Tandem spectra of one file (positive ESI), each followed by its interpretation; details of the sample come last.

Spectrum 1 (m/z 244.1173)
s (>25%)	72.080 [C4H10N+ (C7H8O5 lost)]; 97.028 [C5H5O2+ (C6H13NO3 lost)]; 112.039 [C5H6NO2+ (C6H12O3 lost)]; 143.057; 150.091 [C9H12NO+ (C2H6O4 lost)]; 154.085 [C8H12NO2+ (C3H6O3 lost)]; 198.112 [C10H16NO3+ (CH2O2 lost)]; 244.117 [C11H18NO5+ (precursor)]
m (5-25%)	55.054 [C4H7+ (C7H11NO5 lost)]; 84.080 [C5H10N+ (C6H8O5 lost)]; 126.090 [C7H12NO+ (C4H6O4 lost)]; 168.101 [C9H14NO2+ (C2H4O3 lost)]; 180.101 [C10H14NO2+ (CH2O2 + H2O lost)]; 196.096 [C10H14NO3+ (CH4O2 lost)]
ID: The ion is C11H18NO5+. Eluted at 118 s.

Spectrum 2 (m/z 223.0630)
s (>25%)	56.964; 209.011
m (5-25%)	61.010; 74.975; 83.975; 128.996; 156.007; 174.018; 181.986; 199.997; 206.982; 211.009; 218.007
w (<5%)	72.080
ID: Unassigned. Eluted at 135 s.

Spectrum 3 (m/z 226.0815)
s (>25%)	112.050 [C4H6N3O+ (C5H6O3 lost)]
m (5-25%)	134.096; 147.054 [C8H7N2O+ (CH5NO3 lost)]; 190.060 [C9H8N3O2+ (2 H2O lost)]; 210.011
w (<5%)	55.054; 57.070; 69.044; 93.056; 95.023; 97.028; 120.043; 124.050; 170.096
ID: The ion is C9H12N3O4+. Eluted at 123 s.

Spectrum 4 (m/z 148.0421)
s (>25%)	56.049 [C3H6N+ (C2H4O2S lost)]; 61.010 [C2H5S+ (C3H5NO2 lost)]
m (5-25%)	55.934; 66.041; 74.023 [C2H4NO2+ (C3H6S lost)]; 87.026 [C4H7S+ (CH3NO2 lost)]; 102.054 [C4H8NO2+ (CH2S lost)]; 104.052 [C4H10NS+ (CO2 lost)]; 122.031; 133.031
w (<5%)	65.038 [C5H5+ (H5NO2S lost)]; 74.059 [C3H8NO+ (C2H2OS lost)]; 91.955; 94.064
ID: The ion is C5H10NO2S+. Eluted at 123 s.
Candidates for C5H11NO3S [M+H-H2O]+, with the chance of each: Methionine sulfoxide, C[S+]([O-])CCC(N)C(=O)O 0.11; [(1S)-1-carboxy-3-methylsulfanylpropyl]-oxidoazanium, CSCCC([NH2+][O-])C(=O)O 0.06; 2-amino-4-methylsulfanylbutaneperoxoic acid, CSCCC(N)C(=O)OO 0.06; not listed 0.77

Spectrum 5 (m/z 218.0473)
s (>25%)	203.024 [C7H9NO4S+•]; 218.047 [C8H12NO4S+ (precursor)]
m (5-25%)	121.051 [C7H7NO+•]; 122.059 [C7H8NO+ (CH4O3S lost)]; 138.054 [C7H8NO2+ (CH4O2S lost)]
w (<5%)	56.965; 72.080; 84.080; 93.057; 110.059; 137.083; 172.096; 200.127; 202.015
ID: Ion C8H12NO4S+, likely [M+H]+ of C8H11NO4S; structure open. Eluted at 120 s.
Candidates for C8H11NO4S [M+H]+, with the chance of each: 4-amino-5-methoxy-2-methylbenzenesulfonic acid, COc1cc(S(=O)(=O)O)c(C)cc1N 0.28; 4-methoxy-3-(methylamino)benzenesulfonic acid, CNc1cc(S(=O)(=O)O)ccc1OC 0.08; not listed 0.64

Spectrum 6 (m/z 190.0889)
s (>25%)	96.080 [C6H10N+ (C2H6O2S lost)]; 97.088; 190.089 [C8H16NO2S+ (precursor)]
m (5-25%)	69.057; 82.064 [C5H8N+ (C3H8O2S lost)]
w (<5%)	54.033; 56.049; 68.049; 70.065; 84.080; 121.031; 162.058
ID: The ion is C8H16NO2S+. May be an in-source fragment. Eluted at 121 s.

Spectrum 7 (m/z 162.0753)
s (>25%)	56.049 [C3H6N+ (C3H6O4 lost)]; 74.059 [C3H8NO+ (C3H4O3 lost)]; 102.054 [C4H8NO2+ (C2H4O2 lost)]; 120.065 [C4H10NO3+ (C2H2O lost)]; 127.017
m (5-25%)	55.934; 56.964; 60.080 [C3H10N+ (C3H2O4 lost)]; 76.039 [C2H6NO2+ (C4H6O2 lost)]; 84.959; 91.053; 103.038 [C4H7O3+ (C2H5NO lost)]; 105.069; 134.059
ID: Ion C6H12NO4+, likely [M+H]+ of C6H11NO4; structure open. Class: Carboxylic acids and derivatives. Eluted at 145 s.
Candidates for C6H11NO4 [M+H]+, with the chance of each: N-acetyl-threonine, CC(=O)NC(C(=O)O)C(C)O 0.10; not listed 0.90

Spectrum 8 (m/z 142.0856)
s (>25%)	68.049 [C4H6N+ (C3H6O2 lost)]; 70.065 [C4H8N+ (C3H4O2 lost)]; 96.080 [C6H10N+ (CH2O2 lost)]; 114.091 [C6H12NO+ (CO lost)]; 142.086 [C7H12NO2+ (precursor)]
m (5-25%)	55.054 [C4H7+ (C3H5NO2 lost)]; 56.049 [C3H6N+ (C4H6O2 lost)]; 56.964; 58.065 [C3H8N+ (C4H4O2 lost)]; 82.065 [C5H8N+ (C2H4O2 lost)]; 84.080 [C5H10N+ (C2H2O2 lost)]; 86.059 [C4H8NO+ (C3H4O lost)]; 96.044 [C5H6NO+ (C2H6O lost)]; 128.045
ID: The ion is C7H12NO2+. May be an in-source fragment. Eluted at 146 s.

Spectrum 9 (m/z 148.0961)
s (>25%)	56.049 [C3H6N+ (C3H8O3 lost)]; 58.065 [C3H8N+ (C3H6O3 lost)]; 74.023 [C2H4NO2+ (C4H10O lost)]; 74.059 [C3H8NO+ (C3H6O2 lost)]; 102.054 [C4H8NO2+ (C2H6O lost)]
m (5-25%)	59.049 [C3H7O+ (C3H7NO2 lost)]; 84.044 [C4H6NO+ (C2H8O2 lost)]; 102.091 [C5H12NO+ (CH2O2 lost)]
w (<5%)	53.939; 58.995; 84.080; 85.028; 120.080; 148.096 [C6H14NO3+ (precursor)]
ID: The ion is C6H14NO3+. Class: Carboxylic acids and derivatives. Eluted at 149 s.

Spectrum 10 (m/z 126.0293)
s (>25%)	55.029 [C2H3N2+ (C2HNO2 lost)]; 70.039; 98.034 [C3H4N3O+ (CO lost)]; 126.029 [C4H4N3O2+ (precursor)]
m (5-25%)	80.049
w (<5%)	53.038; 56.013 [C2H2NO+ (C2H2N2O lost)]; 69.992; 70.065; 83.023 [C3H3N2O+ (HNCO lost)]; 98.059; 99.018; 108.044; 109.003
ID: The ion is C4H4N3O2+. May be an in-source fragment. Eluted at 135 s.

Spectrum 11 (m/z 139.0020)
s (>25%)	68.997 [C3HO2+ (C3H2O2 lost)]
m (5-25%)	55.017 [C3H3O+ (C3O3 lost)]; 84.959; 111.007 [C5H3O3+ (CO lost)]
w (<5%)	56.964; 67.017; 102.970; 106.028
ID: The ion is C6H3O4+. Eluted at 121 s.
Candidates for C6H4O5 [M+H-H2O]+, with the chance of each: 4-hydroxy-6-oxopyran-3-carboxylic acid, O=C(O)c1coc(=O)cc1O 0.11; 4-hydroxy-6-oxopyran-2-carboxylic acid, O=C(O)c1cc(O)cc(=O)o1 0.10; 2-hydroxy-6-oxopyran-4-carboxylic acid, O=C(O)c1cc(O)oc(=O)c1 0.08; not listed 0.71

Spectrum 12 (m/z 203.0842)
s (>25%)	82.052; 109.075 [C6H9N2+ (C2H6O2S lost)]; 110.083; 203.084 [C8H15N2O2S+ (precursor)]
w (<5%)	55.054; 56.964; 83.060 [C4H7N2+ (C4H8O2S lost)]; 91.054; 95.060; 105.069; 119.085; 121.031; 147.116; 175.053
ID: Ion C8H15N2O2S+, likely [M+H]+ of C8H14N2O2S; structure open. Class: Azoles. Eluted at 128 s.

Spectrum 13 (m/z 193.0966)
s (>25%)	80.049 [C5H6N+ (piece *c1cccnc1)]; 134.059 [C8H8NO+ (C2H5NO lost)]; 193.097 [C10H13N2O2+ (precursor)]
m (5-25%)	58.065 [C3H8N+ (C7H5NO2 lost)]; 86.059 [C4H8NO+ (C6H5NO lost)]; 106.064 [C7H8N+ (C3H5NO2 lost)]; 118.064 [C8H8N+ (C2H5NO2 lost)]; 149.070 [C8H9N2O+ (C2H4O lost)]
w (<5%)	56.964; 84.959; 108.044 [C6H6NO+ (C4H7NO lost)]; 114.054 [C5H8NO2+ (piece *C1CC(O)C(=O)N1C)]; 136.039 [C7H6NO2+ (C3H7N lost)]; 136.075 [C8H10NO+ (C2H3NO lost)]
ID: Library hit: 3-Hydroxycotinine; C10H12N2O2; [M+H]+; CN1C(=O)C(O)CC1c1cccnc1. Eluted at 119 s.

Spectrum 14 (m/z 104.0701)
s (>25%)	58.065 [C3H8N+ (CH2O2 lost)]
m (5-25%)	56.049 [C3H6N+ (CH4O2 lost)]; 56.964; 60.080 [C3H10N+ (CO2 lost)]; 61.010; 85.962
w (<5%)	51.023; 55.934; 78.046; 86.031; 86.059; 95.048; 96.051; 104.070 [C4H10NO2+ (precursor)]
ID: Ion C4H10NO2+, likely [M+H]+ of C4H9NO2; structure open. Eluted at 145 s.
Candidates for C4H9NO2 [M+H]+, with the chance of each: 2-aminobutyric acid, CCC(N)C(=O)O 0.10; N-Ethylglycine, CCNCC(=O)O 0.03; Dimethylglycine, CN(C)CC(=O)O 0.03; not listed 0.84

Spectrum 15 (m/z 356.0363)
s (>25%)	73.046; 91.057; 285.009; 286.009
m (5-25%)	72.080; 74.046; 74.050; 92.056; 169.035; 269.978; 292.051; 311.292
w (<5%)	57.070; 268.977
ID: Unknown. Eluted at 136 s.

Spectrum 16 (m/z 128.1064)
s (>25%)	55.054 [C4H7+ (C3H7NO lost)]; 70.065 [C4H8N+ (C3H6O lost)]; 82.064 [C5H8N+ (C2H6O lost)]; 100.075 [C5H10NO+ (C2H4 lost)]
m (5-25%)	53.038 [C4H5+ (C3H9NO lost)]; 54.033 [C3H4N+ (C4H10O lost)]; 56.049 [C3H6N+ (C4H8O lost)]; 57.044; 65.038 [C5H5+ (C2H9NO lost)]; 67.041; 68.049 [C4H6N+ (C3H8O lost)]; 80.049 [C5H6N+ (C2H8O lost)]; 110.059; 128.106 [C7H14NO+ (precursor)]
ID: The ion is C7H14NO+. Eluted at 120 s.

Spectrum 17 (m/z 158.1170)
s (>25%)	112.075 [C6H10NO+ (C2H6O lost)]; 158.117 [C8H16NO2+ (precursor)]
m (5-25%)	55.054 [C4H7+ (C4H9NO2 lost)]; 56.049 [C3H6N+ (C5H10O2 lost)]; 56.964; 58.065 [C3H8N+ (C5H8O2 lost)]; 70.065 [C4H8N+ (C4H8O2 lost)]; 84.044 [C4H6NO+ (C4H10O lost)]; 84.080 [C5H10N+ (C3H6O2 lost)]; 84.959; 98.059 [C5H8NO+ (C3H8O lost)]; 98.096 [C6H12N+ (C2H4O2 lost)]; 102.054 [C4H8NO2+ (C4H8 lost)]; 143.072
ID: Ion C8H16NO2+, likely [M+H]+ of C8H15NO2; structure open. Eluted at 118 s.

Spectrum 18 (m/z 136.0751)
s (>25%)	91.054 [C7H7+ (CH3NO lost)]; 136.075 [C8H10NO+ (precursor)]
m (5-25%)	55.934; 55.945; 56.964; 72.937; 80.049 [C5H6N+ (C3H4O lost)]; 84.959; 85.963; 93.057; 108.044 [C6H6NO+ (C2H4 lost)]; 108.080 [C7H10N+ (CO lost)]; 109.010; 119.034
ID: The ion is C8H10NO+. Eluted at 129 s.

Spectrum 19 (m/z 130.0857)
s (>25%)	84.044 [C4H6NO+ (C2H6O lost)]; 84.080 [C5H10N+ (CH2O2 lost)]
m (5-25%)	55.054 [C4H7+ (C2H5NO2 lost)]; 56.049 [C3H6N+ (C3H6O2 lost)]; 56.964; 130.085 [C6H12NO2+ (precursor)]
w (<5%)	67.054; 70.065 [C4H8N+ (C2H4O2 lost)]; 72.080; 82.064; 95.048; 102.091; 103.053; 111.984
ID: The ion is C6H12NO2+. Eluted at 146 s.

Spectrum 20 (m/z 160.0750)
s (>25%)	60.080; 114.091; 117.056 [C8H7N+•]; 118.064 [C8H8N+ (C2H2O lost)]; 130.064 [C9H8N+ (CH2O lost)]; 132.080 [C9H10N+ (CO lost)]; 160.075 [C10H10NO+ (precursor)]
m (5-25%)	56.049 [C3H6N+ (C7H4O lost)]; 58.065; 59.072; 70.065; 86.059; 115.054 [C9H7+ (CH3NO lost)]; 131.072 [C9H9N+•]
ID: Ion C10H10NO+, likely [M+H]+ of C10H9NO; structure open. Eluted at 147 s.
Candidates for C10H9NO [M+H]+, with the chance of each: Indole-3-acetaldehyde, O=CCc1c[nH]c2ccccc12 0.36; not listed 0.64

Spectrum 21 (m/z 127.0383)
s (>25%)	53.038 [C4H5+ (C2H2O3 lost)]; 55.017 [C3H3O+ (C3H4O2 lost)]; 81.033 [C5H5O+ (CH2O2 lost)]; 127.038 [C6H7O3+ (precursor)]
m (5-25%)	55.054 [C4H7+ (C2O3 lost)]; 57.033 [C3H5O+ (C3H2O2 lost)]; 69.033 [C4H5O+ (C2H2O2 lost)]; 71.049 [C4H7O+ (C2O2 lost)]; 99.043 [C5H7O2+ (CO lost)]; 109.028 [C6H5O2+ (H2O lost)]
w (<5%)	81.069; 83.012 [C4H3O2+ (C2H4O lost)]; 83.048 [C5H7O+ (CO2 lost)]; 85.028 [C4H5O2+ (C2H2O lost)]
ID: The ion is C6H7O3+. Eluted at 131 s.

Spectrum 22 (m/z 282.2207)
s (>25%)	134.095 [C9H12N+ (C11H16 lost)]; 282.221 [C20H28N+ (precursor)]
m (5-25%)	57.069 [C4H9+]; 211.134 [C15H17N+•]; 267.998; 268.978
w (<5%)	55.054 [C4H7+]; 69.070 [C5H9+]; 73.046; 91.057; 210.127 [C15H16N+ (C5H12 lost)]; 226.007; 245.036; 266.997
ID: The ion is C20H28N+. Eluted at 133 s.
Candidates for C20H27N [M+H]+, with the chance of each: N-phenyl-4-(2,4,4-trimethylpentan-2-yl)aniline, CC(C)(C)CC(C)(C)c1ccc(Nc2ccccc2)cc1 0.23; DBDPA, CC(C)(C)c1ccc(Nc2ccc(C(C)(C)C)cc2)cc1 0.04; not listed 0.73

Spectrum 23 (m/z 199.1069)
s (>25%)	60.044 [C2H6NO+ (C7H9NO2 lost)]; 84.080 [C5H10N+ (C4H5NO3 lost)]; 136.075 [C8H10NO+ (CH5NO2 lost)]
m (5-25%)	70.028 [C3H4NO+ (C6H11NO2 lost)]; 91.053 [C7H7+ (C2H8N2O3 lost)]; 119.048 [C8H7O+ (CH8N2O2 lost)]; 129.101 [C6H13N2O+ (C3H2O2 lost)]; 130.085 [C6H12NO2+ (C3H3NO lost)]; 147.112
w (<5%)	56.964; 69.069; 74.096 [C4H12N+ (C5H3NO3 lost)]; 85.083; 137.078
ID: The ion is C9H15N2O3+. Eluted at 132 s.

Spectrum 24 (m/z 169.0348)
s (>25%)	70.040; 126.029 [C4H4N3O2+ (HNCO lost)]; 141.040 [C4H5N4O2+ (CO lost)]; 152.009; 169.035 [C5H5N4O3+ (precursor)]
m (5-25%)	55.029 [C2H3N2+ (C3H2N2O3 lost)]; 69.008 [C2HN2O+ (C3H4N2O2 lost)]; 96.019 [C3H2N3O+ (C2H3NO2 lost)]; 98.035 [C3H4N3O+ (C2HNO2 lost)]; 124.014 [C4H2N3O2+ (CH3NO lost)]
w (<5%)	99.019; 109.003; 123.030; 151.025
ID: The ion is C5H5N4O3+. Eluted at 132 s.

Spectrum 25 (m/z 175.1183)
s (>25%)	60.055; 70.065 [C4H8N+ (C2H7N3O2 lost)]
m (5-25%)	56.964; 84.959; 100.990; 116.070 [C5H10NO2+ (CH5N3 lost)]; 130.097 [C5H12N3O+ (CH3NO lost)]; 175.118 [C6H15N4O2+ (precursor)]
w (<5%)	72.080 [C4H10N+ (C2H5N3O2 lost)]; 91.053; 105.069; 112.086 [C5H10N3+ (CH5NO2 lost)]; 119.085; 158.091 [C6H12N3O2+ (NH3 lost)]
ID: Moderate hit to Arginine, NC(N)=NCCCC(N)C(=O)O; C6H14N4O2 as [M+H]+. The formula is firmer than the structure. Eluted at 143 s.

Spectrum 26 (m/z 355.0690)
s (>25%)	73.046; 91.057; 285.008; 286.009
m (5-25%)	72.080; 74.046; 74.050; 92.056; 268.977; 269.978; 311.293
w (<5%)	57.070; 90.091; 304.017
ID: Not annotated. Eluted at 143 s.

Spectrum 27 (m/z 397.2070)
s (>25%)	84.080 [C5H10N+]; 129.102 [C6H13N2O+]; 130.086 [C6H12NO2+]; 136.075 [C8H10NO+]; 147.112 [C6H15N2O2+]; 223.107 [C11H15N2O3+ (C7H14N2O3 lost)]; 397.207 [C18H29N4O6+ (precursor)]
m (5-25%)	60.044 [C2H6NO+]; 87.055 [C3H7N2O+]; 160.075 [C10H10NO+]; 178.086 [C10H12NO2+]; 310.175 [C15H24N3O4+ (C3H5NO2 lost)]
w (<5%)	101.107; 251.102 [C12H15N2O4+ (C6H14N2O2 lost)]
ID: Ion C18H29N4O6+, likely [M+H]+ of C18H28N4O6; structure open. Class: Polypeptides. Eluted at 132 s.
Candidates for C18H28N4O6 [M+H]+, with the chance of each: seryltyrosyllysine, NCCCCC(NC(=O)C(Cc1ccc(O)cc1)NC(=O)C(N)CO)C(=O)O 0.49; not listed 0.51

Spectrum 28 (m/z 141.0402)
s (>25%)	70.039; 141.040 [C4H5N4O2+ (precursor)]
m (5-25%)	55.029 [C2H3N2+ (C2H2N2O2 lost)]; 69.992 [C2NO2+ (C2H5N3 lost)]; 71.023 [C2H3N2O+ (C2H2N2O lost)]; 98.034 [C3H4N3O+ (HNCO lost)]; 114.029 [C3H4N3O2+ (HCN lost)]
w (<5%)	56.964; 67.054; 95.048; 95.085; 97.003; 113.045; 115.053
ID: The ion is C4H5N4O2+. May be an in-source fragment. Eluted at 134 s.

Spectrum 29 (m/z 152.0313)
s (>25%)	69.008; 96.019
m (5-25%)	56.049 [C3H6N+ (C2HNaO3 lost)]; 79.054; 105.003; 106.064; 108.080; 110.059; 124.013; 124.075; 133.034; 134.059; 135.049
w (<5%)	80.049
ID: The ion is C5H7NNaO3+. Another ion of the same compound would help confirm this. Eluted at 137 s.

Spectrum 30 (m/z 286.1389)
s (>25%)	95.060 [C5H7N2+ (C7H13NO5 lost)]; 154.097 [C7H12N3O+ (C5H8O4 lost)]
m (5-25%)	57.069 [C4H9+]; 112.086 [C5H10N3+ (C7H10O5 lost)]; 136.086 [C7H10N3+ (C5H10O5 lost)]; 269.978
w (<5%)	55.054; 57.033; 69.069; 84.959; 147.938; 268.978; 271.956; 286.141 [C12H20N3O5+ (precursor)]
ID: Ion C12H20N3O5+, likely [M+H]+ of C12H19N3O5; structure open. Class: Organooxygen compounds. Eluted at 142 s.
Candidates for C12H19N3O5 [M+H]+, with the chance of each: CC(=O)NCCc1cn(C2OC(CO)C(O)C2O)cn1 (in silico) 0.20; not listed 0.80

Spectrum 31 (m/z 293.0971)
s (>25%)	132.065 [C5H10NO3+ (C5H7NO5 lost)]; 160.060 [C6H10NO4+ (piece *CCN(CC(=O)O)CC(=O)O)]
m (5-25%)	56.964; 60.044 [C2H6NO+]; 74.060 [C3H8NO+]; 86.059 [C4H8NO+]; 88.039 [C3H6NO2+]; 102.054 [C4H8NO2+ (C6H9NO6 lost)]; 114.054 [C5H8NO2+ (C5H9NO6 lost)]; 143.001; 161.011; 243.003; 261.014
w (<5%)	81.069 [C6H9+]
ID: C10H16N2O8, seen as [M+H]+; assigned to EDTA, O=C(O)CN(CCN(CC(=O)O)CC(=O)O)CC(=O)O. Eluted at 140 s.
Candidates for C10H16N2O8 [M+H]+, with the chance of each: EDTA, O=C(O)CN(CCN(CC(=O)O)CC(=O)O)CC(=O)O 0.91; not listed 0.09

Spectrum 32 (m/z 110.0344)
s (>25%)	55.029 [C2H3N2+ (C2HNO lost)]; 82.039 [C3H4N3+ (CO lost)]; 110.034 [C4H4N3O+ (precursor)]
m (5-25%)	55.054; 65.038; 67.041; 80.049; 82.064; 92.049
w (<5%)	53.038; 67.029; 67.054; 68.049; 83.023 [C3H3N2O+ (HCN lost)]
ID: Ion C4H4N3O+, likely [M+H]+ of C4H3N3O; structure open. Eluted at 148 s.

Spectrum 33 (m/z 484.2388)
s (>25%)	84.080 [C5H10N+]; 129.101 [C6H13N2O+]; 147.112 [C6H15N2O2+]; 223.107 [C11H15N2O3+]; 234.144 [C9H20N3O4+]; 484.239 [C21H34N5O8+ (precursor)]
m (5-25%)	60.044 [C2H6NO+]; 87.055 [C3H7N2O+]; 101.107 [C5H13N2+]; 130.085 [C6H12NO2+]; 136.075 [C8H10NO+]; 178.085 [C10H12NO2+]; 216.133 [C9H18N3O3+]; 251.102 [C12H15N2O4+]
ID: Ion C21H34N5O8+, likely [M+H]+ of C21H33N5O8; structure open. Class: Polypeptides. Eluted at 152 s.
Candidates for C21H33N5O8 [M+H]+, with the chance of each: NCCCCC(NC(=O)C(CO)NC(=O)C(Cc1ccc(O)cc1)NC(=O)C(N)CO)C(=O)O (in silico) 0.21; not listed 0.79

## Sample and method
Organism: Homo sapiens
Instrument: Orbitrap Fusion Lumos
Preparation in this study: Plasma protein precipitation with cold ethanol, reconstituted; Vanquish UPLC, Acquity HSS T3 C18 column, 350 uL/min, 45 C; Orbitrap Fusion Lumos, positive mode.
Sample metadata: material: plasma (NIST RM 8231 suite); method: C18 HSS T3, positive mode; group: suite 3 material C; extract: cold ethanol protein precipitation
Project: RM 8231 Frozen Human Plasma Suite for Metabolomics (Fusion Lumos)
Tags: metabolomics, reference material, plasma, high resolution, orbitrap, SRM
